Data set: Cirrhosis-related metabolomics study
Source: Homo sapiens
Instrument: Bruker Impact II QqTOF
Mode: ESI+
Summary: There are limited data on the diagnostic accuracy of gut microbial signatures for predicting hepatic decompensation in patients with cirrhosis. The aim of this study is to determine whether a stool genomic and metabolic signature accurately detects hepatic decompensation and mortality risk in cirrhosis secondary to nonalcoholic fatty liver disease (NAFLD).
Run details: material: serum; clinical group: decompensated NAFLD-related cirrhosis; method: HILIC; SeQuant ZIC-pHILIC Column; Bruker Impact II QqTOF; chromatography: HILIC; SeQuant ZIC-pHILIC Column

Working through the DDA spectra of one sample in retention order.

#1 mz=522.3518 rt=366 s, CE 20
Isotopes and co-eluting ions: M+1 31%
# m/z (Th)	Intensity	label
184.0740	100.00	C5H15NO4P+
520.3419	93.55
104.1074	82.52	C5H14NO+
522.3573	63.23	precursor
81.0334	28.91
185.0777	6.07
86.0963	5.08	C5H12N+
105.1111	4.36
Annotation: Level 3: C26H52NO7P | [M+H]+ | LPC 18:1 or isomer.

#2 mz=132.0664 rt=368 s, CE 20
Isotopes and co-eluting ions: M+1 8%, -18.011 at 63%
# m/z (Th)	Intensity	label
73.0648	100.00	C4H9O+
90.0544	84.62	C3H8NO2+
72.0450	56.93	C3H6NO+
86.0600	44.82	C4H8NO+
Annotation: Ion C5H10NO3+, likely [M+H]+ of C5H9NO3; structure open. (p = 0.96).
Possible structures for C5H9NO3 [M+H]+ (probability): N-Acetyl-beta-alanine, CC(=O)NCCC(=O)O, p=0.08; N-acetylalanine, CC(=O)NC(C)C(=O)O, p=0.04; none of these, p=0.88

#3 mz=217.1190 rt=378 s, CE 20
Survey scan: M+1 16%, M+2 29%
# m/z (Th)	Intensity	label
112.0763	100.00	C6H10NO+
70.0651	86.23	C4H8N+
90.0546	21.04	C3H8NO2+
115.0865	15.92	C5H11N2O+
175.1082	12.62	C7H15N2O3+
Annotation: [M+H]+ of C9H16N2O4: 2,5-Bis(acetylamino)pentanoic acid, CC(=O)NCCCC(NC(C)=O)C(=O)O. (p = 0.95).
Possible structures for C9H16N2O4 [M+H]+ (probability): 2,5-Bis(acetylamino)pentanoic acid, CC(=O)NCCCC(NC(C)=O)C(=O)O, p=0.95; none of these, p=0.05

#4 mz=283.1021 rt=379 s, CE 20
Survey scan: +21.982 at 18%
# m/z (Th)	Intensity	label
151.0622	100.00	C6H7N4O+
154.0616	25.46	C6H8N3O2+
112.0510	21.03	C4H6N3O+
152.0654	6.52
Annotation: Ion C11H15N4O5+, likely [M+H]+ of C11H14N4O5; structure open. (p = 0.97).
Possible structures for C11H14N4O5 [M+H]+ (probability): 6-O-methylinosine, COc1ncnc2c1ncn2C1OC(CO)C(O)C1O, p=0.10; 1-Methylinosine, Cn1cnc2c(ncn2C2OC(CO)C(O)C2O)c1=O, p=0.09; none of these, p=0.81

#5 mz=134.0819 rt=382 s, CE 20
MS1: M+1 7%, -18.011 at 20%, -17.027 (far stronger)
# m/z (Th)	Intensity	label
69.0335	100.00	C4H5O+
117.0556	92.43	C5H9O3+
99.0441	16.06	C5H7O2+
71.0492	12.54	C4H7O+
73.0650	5.76	C4H9O+
81.0336	5.64	C5H5O+
70.0370	5.36
Annotation: Tentative composition C5H12NO3+. (p = 0.88)

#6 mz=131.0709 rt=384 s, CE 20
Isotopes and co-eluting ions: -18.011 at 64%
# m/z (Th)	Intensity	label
69.0333	100.00	C4H5O+
117.0553	79.15	C5H9O3+
90.0554	28.71
73.0642	27.12	C4H9O+
99.0442	22.57	C5H7O2+
71.0492	17.55	C4H7O+
72.0441	17.04
86.0970	8.57
Annotation: Ion C6H11O3+, likely [M+H]+ of C6H10O3; structure open. (p = 1.00).
Possible structures for C6H10O3 [M+H]+ (probability): (Hydroxyethyl)methacrylate, C=C(C)C(=O)OCCO, p=0.49; methoxymethyl 2-methylprop-2-enoate, C=C(C)C(=O)OCOC, p=0.06; methoxymethyl but-2-enoate, CC=CC(=O)OCOC, p=0.03; none of these, p=0.42

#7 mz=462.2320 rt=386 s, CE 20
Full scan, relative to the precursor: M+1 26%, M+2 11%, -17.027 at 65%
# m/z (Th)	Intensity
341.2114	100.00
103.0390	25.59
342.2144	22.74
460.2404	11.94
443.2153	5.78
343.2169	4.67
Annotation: Not annotated.

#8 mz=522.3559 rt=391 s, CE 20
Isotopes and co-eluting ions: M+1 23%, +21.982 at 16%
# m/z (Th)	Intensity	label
184.0738	100.00	C5H15NO4P+
520.3406	92.04
104.1073	83.01	C5H14NO+
522.3558	73.05	precursor
185.0772	6.63
86.0964	4.90	C5H12N+
105.1106	4.54
502.3287	4.24
Annotation: LPC 18:1, C26H52NO7P, [M+H]+; lysophosphatidylcholine by its class-specific fragments.

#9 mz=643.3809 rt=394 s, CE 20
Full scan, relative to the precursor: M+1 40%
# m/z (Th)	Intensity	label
414.3017	100.00	C26H40NO3+
432.3123	66.16	C26H42NO4+
643.3830	43.73	precursor
626.3551	40.45	C32H52NO11+
450.3233	29.32	C26H44NO5+
415.3043	28.10
433.3153	19.09
627.3574	14.79
608.3458	11.98	C32H50NO10+
451.3277	8.12
590.3361	7.91	C32H48NO9+
609.3470	5.53
416.3091	4.46
Annotation: Ion C32H55N2O11+, likely [M+NH4]+ of C32H51NO11; structure open. (p = 0.94).
Possible structures for C32H51NO11 [M+NH4]+ (probability): Glycochenodeoxycholic acid 3-glucuronide, CC(CCC(=O)NCC(=O)O)C1CCC2C3C(O)CC4CC(OC5OC(C(=O)O)C(O)C(O)C5O)CCC4(C)C3CCC12C, p=0.50; CC(CCC(=O)NCC(=O)O)C1CCC2C3CCC4CC(OC5OC(C(=O)O)C(O)C(O)C5O)CCC4(C)C3CC(O)C12C (in silico), p=0.03; none of these, p=0.47

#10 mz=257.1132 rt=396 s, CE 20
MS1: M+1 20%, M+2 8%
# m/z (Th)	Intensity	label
257.1136	100.00	precursor
108.0443	72.56	C6H6NO+
125.0716	69.92	C6H9N2O+
240.0858	30.25	C11H14NO5+
82.0657	16.13	C5H8N+
Annotation: Ion C11H17N2O5+, likely [M+H]+ of C11H16N2O5; structure open. (p = 0.98).
Possible structures for C11H16N2O5 [M+H]+ (probability): 1-(beta-Ribofuranosyl)-1,4-dihydronicotinamide, NC(=O)C1=CN(C2OC(CO)C(O)C2O)C=CC1, p=0.47; O=C(NC1OC(CO)C(O)C1O)C1C=CC=NC1, p=0.03; none of these, p=0.50

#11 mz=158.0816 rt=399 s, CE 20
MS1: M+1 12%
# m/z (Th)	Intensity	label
98.0605	100.00	C5H8NO+
70.0657	53.96	C4H8N+
72.0801	42.70	C4H10N+
112.0771	39.23	C6H10NO+
116.0707	37.28	C5H10NO2+
Annotation: Ion C7H12NO3+, likely [M+H]+ of C7H11NO3; structure open. (p = 0.91).
Possible structures for C7H11NO3 [M+H]+ (probability): 1-acetylpyrrolidine-3-carboxylic acid, CC(=O)N1CCC(C(=O)O)C1, p=0.33; N-acetylproline, CC(=O)N1CCCC1C(=O)O, p=0.06; acetyl 3-iminopentanoate, CCC(=N)CC(=O)OC(C)=O, p=0.03; none of these, p=0.58

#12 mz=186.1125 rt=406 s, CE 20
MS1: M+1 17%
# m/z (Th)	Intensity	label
128.0714	100.00	C6H10NO2+
100.0760	38.53	C5H10NO+
70.0647	17.30	C4H8N+
129.0745	9.62
82.0658	9.06	C5H8N+
Annotation: Ion C9H16NO3+, likely [M+H]+ of C9H15NO3; structure open. (p = 0.99).
Possible structures for C9H15NO3 [M+H]+ (probability): CC(=O)CCN1CCCC1C(=O)O (in silico), p=0.18; none of these, p=0.82

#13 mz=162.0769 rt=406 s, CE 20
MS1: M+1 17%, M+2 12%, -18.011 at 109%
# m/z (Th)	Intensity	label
74.0598	100.00	C3H8NO+
120.0658	54.79	C4H10NO3+
100.0755	34.25	C5H10NO+
102.0555	24.85	C4H8NO2+
Annotation: Ion C6H12NO4+, likely [M+H]+ of C6H11NO4; structure open. (p = 0.98)

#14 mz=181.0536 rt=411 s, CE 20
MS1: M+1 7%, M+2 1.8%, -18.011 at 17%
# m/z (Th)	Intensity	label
69.0335	100.00	C4H5O+
133.0331	16.56	C5H9O2S+
103.0213	12.18	C4H7OS+
163.0422	11.33	C6H11O3S+
71.0490	9.67	C4H7O+
65.0056	8.73	CH5OS+
87.0259	6.94	C4H7S+
81.0339	6.51	C5H5O+
75.0256	6.47	C3H7S+
99.0436	5.62	C5H7O2+
Annotation: Ion C6H13O4S+, likely [M+H]+ of C6H12O4S; structure open. (p = 0.86).
Possible structures for C6H12O4S [M+H]+ (probability): C[S+]([O-])C=CC(O)C(O)CO (in silico), p=0.07; 5-(hydroxymethyl)-3-methylsulfanyloxolane-2,4-diol, CSC1C(O)OC(CO)C1O, p=0.04; 2-(hydroxymethyl)-4-methylsulfanyloxolane-3,4-diol, CSC1(O)COC(CO)C1O, p=0.03; none of these, p=0.86

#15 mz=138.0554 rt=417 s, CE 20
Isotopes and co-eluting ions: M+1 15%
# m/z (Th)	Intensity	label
138.0554	100.00	precursor
94.0651	27.61	C6H8N+
96.0443	26.64	C5H6NO+
78.0341	19.73	C5H4N+
119.0351	7.62
Annotation: Composition C7H8NO2+; not identified further. Class: Pyridines and derivatives. (p = 1.00)

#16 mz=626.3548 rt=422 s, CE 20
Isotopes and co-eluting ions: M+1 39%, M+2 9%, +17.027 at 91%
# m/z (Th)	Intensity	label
414.3002	100.00	C26H40NO3+
432.3109	42.77	C26H42NO4+
415.3054	30.35
450.3225	23.68	C26H44NO5+
626.3561	15.26	precursor
433.3101	12.16	C30H41O2+
451.3249	7.20
416.3052	5.58
339.2699	5.07	C24H35O+
Annotation: Ion C32H52NO11+, likely [M+H]+ of C32H51NO11; structure open. (p = 0.95).
Possible structures for C32H51NO11 [M+H]+ (probability): CC(CCC(=O)NCC(=O)O)C1CCC2C3CCC4CC(OC5OC(C(=O)O)C(O)C(O)C5O)CCC4(C)C3CC(O)C12C (in silico), p=0.17; Glycochenodeoxycholic acid 3-glucuronide, CC(CCC(=O)NCC(=O)O)C1CCC2C3C(O)CC4CC(OC5OC(C(=O)O)C(O)C(O)C5O)CCC4(C)C3CCC12C, p=0.15; none of these, p=0.68

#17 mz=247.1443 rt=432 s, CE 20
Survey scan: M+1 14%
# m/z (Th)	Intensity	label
188.0708	100.00	C11H10NO2+
146.0607	81.59	C9H8NO+
115.0514	26.59	C4H7N2O2+
144.0810	26.03	C10H10N+
118.0659	25.42	C8H8N+
97.0284	21.31	C5H5O2+
189.0760	14.06
126.0551	9.67	C6H8NO2+
211.0723	8.86
133.0508	7.29
147.0647	6.68
143.0732	6.34
115.0404	5.91
247.1470	5.28	precursor
170.0620	4.75	C11H8NO+
Annotation: Composition C14H19N2O2+; not identified further. (p = 1.00)

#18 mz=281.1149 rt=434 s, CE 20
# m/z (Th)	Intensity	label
130.0511	100.00	C5H8NO3+
107.0499	65.97	C7H7O+
73.0280	35.06	C3H5O2+
84.0437	33.47	C4H6NO+
147.0778	29.59	C5H11N2O3+
Annotation: Ion C13H17N2O5+, likely [M+H]+ of C13H16N2O5; structure open. (p = 0.96).
Possible structures for C13H16N2O5 [M+H]+ (probability): NC(=O)CCC(NC(=O)Cc1ccc(O)cc1)C(=O)O (in silico), p=0.21; 3-hydroxyphenylacetoylglutamine, NC(=O)CCC(NC(=O)Cc1cccc(O)c1)C(=O)O, p=0.08; none of these, p=0.71

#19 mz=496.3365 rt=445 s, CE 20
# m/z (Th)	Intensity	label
496.3415	100.00	precursor
184.0740	57.91	C5H15NO4P+
104.1073	48.36	C5H14NO+
494.3232	8.53
478.3276	6.38	C24H49NO6P+
494.1950	5.57
105.1106	3.53
459.1421	2.68
185.0771	2.35
494.1339	2.32
Annotation: [M]+ of LPC 16:0, C24H51NO7P; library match, given at the level the spectrum supports.

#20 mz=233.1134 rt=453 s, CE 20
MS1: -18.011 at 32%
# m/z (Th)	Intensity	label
128.0705	100.00	C6H10NO2+
130.0515	70.17	C5H8NO3+
127.0881	50.54	C6H11N2O+
84.0439	42.85	C4H6NO+
173.0928	37.01	C7H13N2O3+
Annotation: Ion C9H17N2O5+, likely [M+H]+ of C9H16N2O5; structure open. Class: Carboxylic acids and derivatives. (p = 0.91).
Possible structures for C9H16N2O5 [M+H]+ (probability): 2-acetamido-5-(2-hydroxyethylamino)-5-oxopentanoic acid, CC(=O)NC(CCC(=O)NCCO)C(=O)O (in silico), p=0.09; N-acetyl-LL-2,6-diaminopimelic acid, CC(=O)NC(CCCC(N)C(=O)O)C(=O)O, p=0.06; none of these, p=0.85
